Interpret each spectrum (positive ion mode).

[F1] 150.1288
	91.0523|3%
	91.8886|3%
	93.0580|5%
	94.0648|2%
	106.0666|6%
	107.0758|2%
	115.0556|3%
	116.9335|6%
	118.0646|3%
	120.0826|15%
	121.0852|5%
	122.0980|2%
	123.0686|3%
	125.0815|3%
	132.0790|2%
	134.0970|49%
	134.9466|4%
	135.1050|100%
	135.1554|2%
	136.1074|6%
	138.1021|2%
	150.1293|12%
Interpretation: Ion formula C10H16N+; adduct and structure open. Likely class: Pyridines and derivatives. Retention 5.4 min.

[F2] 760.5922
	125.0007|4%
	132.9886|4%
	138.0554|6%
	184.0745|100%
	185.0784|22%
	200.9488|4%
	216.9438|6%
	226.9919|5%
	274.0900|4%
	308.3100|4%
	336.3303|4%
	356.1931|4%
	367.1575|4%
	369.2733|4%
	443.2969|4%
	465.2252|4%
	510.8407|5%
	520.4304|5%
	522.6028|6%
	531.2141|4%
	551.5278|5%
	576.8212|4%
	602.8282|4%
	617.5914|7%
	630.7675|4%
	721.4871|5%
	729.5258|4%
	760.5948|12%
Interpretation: Lipid PC 34:1 (C42H82NO8P, [M+H]+); chains and positions are not fixed. Retention 9.4 min.

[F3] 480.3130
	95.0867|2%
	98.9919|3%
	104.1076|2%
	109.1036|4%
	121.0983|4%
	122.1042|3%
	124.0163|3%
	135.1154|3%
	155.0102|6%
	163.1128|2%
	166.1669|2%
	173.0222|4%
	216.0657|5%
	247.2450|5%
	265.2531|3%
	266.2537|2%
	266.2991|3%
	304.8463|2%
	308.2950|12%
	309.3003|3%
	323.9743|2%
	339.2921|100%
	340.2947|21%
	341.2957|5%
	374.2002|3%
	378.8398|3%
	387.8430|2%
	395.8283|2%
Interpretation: Ion formula C23H47NO7P+; adduct and structure open. Retention 6.3 min.

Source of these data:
Sample origin: Homo sapiens
Acquired on: maXis
Sample: material: sputum; method: Bruker maXis qTOF, positive mode, LC-MS/MS; extract: ethyl acetate then methanol; clinical group: cystic fibrosis
Data set: CF Sputum Samples Exacerbation Longitudinal
Keywords: cystic fibrosis, sputum
